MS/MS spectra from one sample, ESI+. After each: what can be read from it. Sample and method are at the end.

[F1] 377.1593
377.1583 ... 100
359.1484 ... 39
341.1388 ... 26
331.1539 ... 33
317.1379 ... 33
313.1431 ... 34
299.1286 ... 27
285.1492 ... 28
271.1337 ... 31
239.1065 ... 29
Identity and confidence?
Likely formula C20H24O7 ([M+H]+, ion C20H25O7+). Confidence 0.72. Observed at 500 s.
Peak formulas, by exact mass: 239.1065 = C16H15O2+ | 271.1337 = C17H19O3+ | 285.1492 = C18H21O3+ | 299.1286 = C18H19O4+ | 313.1431 = C19H21O4+ | 317.1379 = C18H21O5+ | 331.1539 = C19H23O5+ | 341.1388 = C20H21O5+ | 359.1484 = C20H23O6+ | 377.1583 = C20H25O7+ (precursor)

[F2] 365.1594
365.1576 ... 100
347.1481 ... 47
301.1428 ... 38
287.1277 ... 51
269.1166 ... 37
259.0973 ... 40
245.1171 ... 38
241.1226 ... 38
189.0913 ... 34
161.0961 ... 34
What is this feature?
Likely formula C19H24O7 ([M+H]+, ion C19H25O7+). Confidence 0.91. Observed at 487 s.
Peak formulas, by exact mass: 161.0961 = C11H13O+ | 189.0913 = C12H13O2+ | 241.1226 = C16H17O2+ | 245.1171 = C15H17O3+ | 259.0973 = C15H15O4+ | 269.1166 = C17H17O3+ | 287.1277 = C17H19O4+ | 301.1428 = C18H21O4+ | 347.1481 = C19H23O6+ | 365.1576 = C19H25O7+ (precursor)

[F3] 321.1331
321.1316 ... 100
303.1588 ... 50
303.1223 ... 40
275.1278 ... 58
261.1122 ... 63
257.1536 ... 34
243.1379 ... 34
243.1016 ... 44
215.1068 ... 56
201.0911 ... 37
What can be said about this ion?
Likely formula C17H20O6 ([M+H]+, ion C17H21O6+). Confidence 0.75. Observed at 500 s.
Peak formulas, by exact mass: 201.0911 = C13H13O2+ | 215.1068 = C14H15O2+ | 243.1016 = C15H15O3+ | 243.1379 = C16H19O2+ | 261.1122 = C15H17O4+ | 275.1278 = C16H19O4+ | 303.1223 = C17H19O5+ | 321.1316 = C17H21O6+ (precursor)

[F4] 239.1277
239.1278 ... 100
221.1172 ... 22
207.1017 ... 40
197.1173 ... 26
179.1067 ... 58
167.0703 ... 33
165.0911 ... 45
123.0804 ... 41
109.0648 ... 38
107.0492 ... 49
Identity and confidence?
Ion formula C13H19O4+; adduct and structure open. Confidence 1.00. Observed at 501 s.
Peak formulas, by exact mass: 107.0492 = C7H7O+ | 109.0648 = C7H9O+ | 123.0804 = C8H11O+ | 165.0911 = C10H13O2+ | 167.0703 = C9H11O3+ | 179.1067 = C11H15O2+ | 197.1173 = C11H17O3+ | 207.1017 = C12H15O3+ | 221.1172 = C13H17O3+ | 239.1278 = C13H19O4+ (precursor)

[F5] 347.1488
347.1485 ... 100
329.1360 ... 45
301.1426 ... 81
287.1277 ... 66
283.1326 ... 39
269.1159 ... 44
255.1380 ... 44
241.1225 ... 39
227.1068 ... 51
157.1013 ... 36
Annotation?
Ion formula C19H23O6+; adduct and structure open. Confidence 1.00. Observed at 477 s.
Peak formulas, by exact mass: 157.1013 = C12H13+ | 227.1068 = C15H15O2+ | 241.1225 = C16H17O2+ | 255.1380 = C17H19O2+ | 283.1326 = C18H19O3+ | 287.1277 = C17H19O4+ | 301.1426 = C18H21O4+ | 347.1485 = C19H23O6+ (precursor)

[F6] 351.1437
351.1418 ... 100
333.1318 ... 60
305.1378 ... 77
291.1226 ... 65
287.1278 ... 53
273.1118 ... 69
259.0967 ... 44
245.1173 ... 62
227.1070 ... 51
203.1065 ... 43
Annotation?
Likely formula C18H22O7 ([M+H]+, ion C18H23O7+). Confidence 0.87. Observed at 475 s.
Peak formulas, by exact mass: 203.1065 = C13H15O2+ | 227.1070 = C15H15O2+ | 245.1173 = C15H17O3+ | 259.0967 = C15H15O4+ | 273.1118 = C16H17O4+ | 287.1278 = C17H19O4+ | 291.1226 = C16H19O5+ | 305.1378 = C17H21O5+ | 351.1418 = C18H23O7+ (precursor)

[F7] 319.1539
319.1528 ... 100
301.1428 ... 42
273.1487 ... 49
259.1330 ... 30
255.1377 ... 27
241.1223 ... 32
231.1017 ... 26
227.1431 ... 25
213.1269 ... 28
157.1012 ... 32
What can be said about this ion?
Ion formula C18H23O5+; adduct and structure open. Confidence 1.00. Observed at 503 s.
Peak formulas, by exact mass: 157.1012 = C12H13+ | 213.1269 = C15H17O+ | 227.1431 = C16H19O+ | 231.1017 = C14H15O3+ | 241.1223 = C16H17O2+ | 255.1377 = C17H19O2+ | 259.1330 = C16H19O3+ | 273.1487 = C17H21O3+ | 301.1428 = C18H21O4+ | 319.1528 = C18H23O5+ (precursor)

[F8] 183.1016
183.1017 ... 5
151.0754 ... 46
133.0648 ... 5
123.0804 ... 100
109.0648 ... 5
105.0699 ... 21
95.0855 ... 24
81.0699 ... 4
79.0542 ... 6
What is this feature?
Ion formula C10H15O3+; adduct and structure open. Confidence 1.00. Observed at 504 s.
Peak formulas, by exact mass: 79.0542 = C6H7+ | 95.0855 = C7H11+ | 105.0699 = C8H9+ | 109.0648 = C7H9O+ | 123.0804 = C8H11O+ | 133.0648 = C9H9O+ | 151.0754 = C9H11O2+ | 183.1017 = C10H15O3+ (precursor)

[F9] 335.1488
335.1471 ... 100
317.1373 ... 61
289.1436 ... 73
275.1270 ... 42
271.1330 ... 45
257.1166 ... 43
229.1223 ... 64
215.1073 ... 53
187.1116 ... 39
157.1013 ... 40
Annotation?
Ion formula C18H23O6+; adduct and structure open. Confidence 1.00. Observed at 503 s.
Peak formulas, by exact mass: 157.1013 = C12H13+ | 187.1116 = C13H15O+ | 215.1073 = C14H15O2+ | 229.1223 = C15H17O2+ | 257.1166 = C16H17O3+ | 271.1330 = C17H19O3+ | 275.1270 = C16H19O4+ | 289.1436 = C17H21O4+ | 317.1373 = C18H21O5+ | 335.1471 = C18H23O6+ (precursor)

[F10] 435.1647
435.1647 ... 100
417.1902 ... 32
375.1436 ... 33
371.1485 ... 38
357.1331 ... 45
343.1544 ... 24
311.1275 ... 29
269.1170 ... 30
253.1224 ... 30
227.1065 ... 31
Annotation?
Likely formula C22H26O9 ([M+H]+, ion C22H27O9+). Confidence 0.84. Observed at 493 s.
Peak formulas, by exact mass: 227.1065 = C15H15O2+ | 253.1224 = C17H17O2+ | 269.1170 = C17H17O3+ | 311.1275 = C19H19O4+ | 343.1544 = C20H23O5+ | 357.1331 = C20H21O6+ | 371.1485 = C21H23O6+ | 375.1436 = C20H23O7+ | 435.1647 = C22H27O9+ (precursor)

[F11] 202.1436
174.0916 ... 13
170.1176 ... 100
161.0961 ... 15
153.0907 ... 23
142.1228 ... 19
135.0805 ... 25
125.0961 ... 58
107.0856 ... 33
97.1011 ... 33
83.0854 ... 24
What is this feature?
Likely formula C10H19NO3 ([M+H]+, ion C10H20NO3+). Likely class: Fatty Acyls. Confidence 0.96. Observed at 479 s.
Peak formulas, by exact mass: 83.0854 = C6H11+ | 97.1011 = C7H13+ | 107.0856 = C8H11+ | 125.0961 = C8H13O+ | 135.0805 = C9H11O+ | 142.1228 = C8H16NO+ | 153.0907 = C9H13O2+ | 170.1176 = C9H16NO2+
Structure candidates for C10H19NO3 [M+H]+, most likely first: methyl 9-amino-9-oxononanoate, COC(=O)CCCCCCCC(N)=O 0.42 | 10-amino-10-oxodecanoic acid, NC(=O)CCCCCCCCC(=O)O 0.03 | 8-amino-3,6-dimethyl-8-oxooctanoic acid, CC(CCC(C)CC(=O)O)CC(N)=O 0.03 | something else 0.52

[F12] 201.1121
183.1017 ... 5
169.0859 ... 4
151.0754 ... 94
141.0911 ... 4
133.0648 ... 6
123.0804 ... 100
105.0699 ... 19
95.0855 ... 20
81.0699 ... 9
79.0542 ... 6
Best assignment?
Ion formula C10H17O4+; adduct and structure open. Confidence 1.00. Observed at 504 s.
Peak formulas, by exact mass: 79.0542 = C6H7+ | 81.0699 = C6H9+ | 95.0855 = C7H11+ | 105.0699 = C8H9+ | 123.0804 = C8H11O+ | 133.0648 = C9H9O+ | 141.0911 = C8H13O2+ | 151.0754 = C9H11O2+ | 183.1017 = C10H15O3+

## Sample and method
Listed for the study as a whole: Synechococcus, environmental samples
Instrument: Q Exactive
Preparation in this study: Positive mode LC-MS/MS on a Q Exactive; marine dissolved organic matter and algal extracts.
This injection: method: positive mode MS/MS, Q Exactive
Study: DOM Interlab-LCMS 2021 - lab22
Tags: interlab study, DOM
